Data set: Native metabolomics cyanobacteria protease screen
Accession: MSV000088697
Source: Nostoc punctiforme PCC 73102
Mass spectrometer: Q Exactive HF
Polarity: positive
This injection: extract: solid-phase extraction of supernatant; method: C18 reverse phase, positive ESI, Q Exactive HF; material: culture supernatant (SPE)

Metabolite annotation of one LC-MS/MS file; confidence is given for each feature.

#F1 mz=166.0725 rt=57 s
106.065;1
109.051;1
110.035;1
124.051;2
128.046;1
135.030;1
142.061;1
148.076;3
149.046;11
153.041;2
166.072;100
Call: C6H8N5O+; most likely C6H7N5O as [M+H]+. No structure assigned. (p = 1.00).
Annotated peaks: 109.051 C4H5N4+ (C2H3NO lost) | 110.035 C4H4N3O+ (C2H4N2 lost) | 124.051 C5H6N3O+ (CH2N2 lost) | 135.030 C5H3N4O+ (CH5N lost) | 149.046 C6H5N4O+ (NH3 lost) | 166.072 C6H8N5O+ (precursor)
Ranked candidates for C6H7N5O [M+H]+: 1-Methylguanine, Cn1c(N)nc2nc[nH]c2c1=O, p=0.30 | Cn1c(=O)[nH]c2[nH]cnc2c1=N, p=0.07 | 7-MeG, Cn1cnc2nc(N)nc(O)c21, p=0.05 | not listed, p=0.58

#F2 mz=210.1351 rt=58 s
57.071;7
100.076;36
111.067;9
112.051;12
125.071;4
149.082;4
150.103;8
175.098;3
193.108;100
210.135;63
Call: C9H16N5O+; most likely C9H15N5O as [M+H]+. No structure assigned. (p = 0.94).
Annotated peaks: 57.071 C4H9+ (C5H7N5O lost) | 100.076 C5H10NO+ (C4H6N4 lost) | 111.067 C4H7N4+ (C5H9NO lost) | 112.051 C4H6N3O+ (C5H10N2 lost) | 125.071 C6H9N2O+ (C3H7N3 lost) | 149.082 C7H9N4+ (C2H7NO lost) | 150.103 C8H12N3+ (CH4N2O lost) | 193.108 C9H13N4O+ (NH3 lost) | 210.135 C9H16N5O+ (precursor)
Ranked candidates for C9H15N5O [M+H]+: 5-[(4-aminopyrimidin-2-yl)amino]pentanamide, NC(=O)CCCCNc1nccc(N)n1, p=0.15 | not listed, p=0.85

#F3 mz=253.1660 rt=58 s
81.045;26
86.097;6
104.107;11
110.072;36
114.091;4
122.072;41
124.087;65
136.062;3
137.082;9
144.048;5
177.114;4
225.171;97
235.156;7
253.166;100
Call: C12H21N4O2+; most likely C12H20N4O2 as [M+H]+. No structure assigned. (p = 0.85).
Annotated peaks: 81.045 C4H5N2+ (C8H16N2O2 lost) | 86.097 C5H12N+ (C7H9N3O2 lost) | 104.107 C5H14NO+ (C7H7N3O lost) | 110.072 C5H8N3+ (C7H13NO2 lost) | 122.072 C6H8N3+ (C6H13NO2 lost) | 124.087 C6H10N3+ (C6H11NO2 lost) | 137.082 C6H9N4+ (C6H12O2 lost) | 225.171 C11H21N4O+ (CO lost) | 235.156 C12H19N4O+ (H2O lost) | 253.166 C12H21N4O2+ (precursor)

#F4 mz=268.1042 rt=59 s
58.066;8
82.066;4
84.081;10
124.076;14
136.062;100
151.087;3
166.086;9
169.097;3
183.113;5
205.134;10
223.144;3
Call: C10H14N5O4+; most likely C10H13N5O4 as [M+H]+. No structure assigned. (p = 0.91).
Annotated peaks: 58.066 C3H8N+ | 84.081 C5H10N+ (C5H4N4O4 lost) | 124.076 C7H10NO+ (C3H4N4O3 lost) | 136.062 C5H6N5+ (C5H8O4 lost)
Ranked candidates for C10H13N5O4 [M+H]+: Adenosine, Nc1ncnc2c1ncn2C1OC(CO)C(O)C1O, p=0.30 | not listed, p=0.70

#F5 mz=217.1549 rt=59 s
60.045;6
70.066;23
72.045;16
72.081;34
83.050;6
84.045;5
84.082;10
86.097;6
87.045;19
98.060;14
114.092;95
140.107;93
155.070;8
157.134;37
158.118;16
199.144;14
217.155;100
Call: C10H21N2O3+; most likely C10H20N2O3 as [M+H]+. No structure assigned. Likely class: Carboxylic acids and derivatives. (p = 0.98).
Annotated peaks: 60.045 C2H6NO+ (C8H15NO2 lost) | 70.066 C4H8N+ (C6H13NO3 lost) | 72.045 C3H6NO+ (C7H15NO2 lost) | 72.081 C4H10N+ (C6H11NO3 lost) | 83.050 C5H7O+ (C5H14N2O2 lost) | 84.045 C4H6NO+ (C6H15NO2 lost) | 84.082 C5H10N+ (C5H11NO3 lost) | 86.097 C5H12N+ (C5H9NO3 lost) | 87.045 C4H7O2+ (C6H14N2O lost) | 98.060 C5H8NO+ (C5H13NO2 lost) | 114.092 C6H12NO+ (C4H9NO2 lost) | 140.107 C8H14NO+ (C2H7NO2 lost) | 157.134 C8H17N2O+ (C2H4O2 lost) | 158.118 C8H16NO2+ (C2H5NO lost) | 199.144 C10H19N2O2+ (H2O lost) | 217.155 C10H21N2O3+ (precursor)
Ranked candidates for C10H20N2O3 [M+H]+: CC(=O)NCCCCNCCCC(=O)O (in silico), p=0.10 | not listed, p=0.90

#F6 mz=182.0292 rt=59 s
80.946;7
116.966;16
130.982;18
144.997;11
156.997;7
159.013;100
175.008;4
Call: Not annotated.

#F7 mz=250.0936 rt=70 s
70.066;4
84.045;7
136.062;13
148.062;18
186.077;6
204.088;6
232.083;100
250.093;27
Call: C10H12N5O3+; most likely C10H11N5O3 as [M+H]+. No structure assigned. (p = 0.95).
Annotated peaks: 84.045 C4H6NO+ (C6H6N4O2 lost) | 136.062 C5H6N5+ (C5H6O3 lost) | 148.062 C6H6N5+ (C4H6O3 lost) | 186.077 C9H8N5+ (CH2O2 + H2O lost) | 204.088 C9H10N5O+ (CH2O2 lost) | 232.083 C10H10N5O2+ (H2O lost) | 250.093 C10H12N5O3+ (precursor)
Ranked candidates for C10H11N5O3 [M+H]+: O=C(O)C(=CCNc1ncnc2nc[nH]c12)CO (in silico), p=0.08 | 8,5'-Cyclo-2'-deoxyadenosine, Nc1ncnc2c1nc1n2C2CC(O)C(O2)C1O, p=0.06 | not listed, p=0.86

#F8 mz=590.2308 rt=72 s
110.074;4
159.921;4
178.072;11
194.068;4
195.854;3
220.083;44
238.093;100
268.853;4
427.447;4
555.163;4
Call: No confident match or formula.
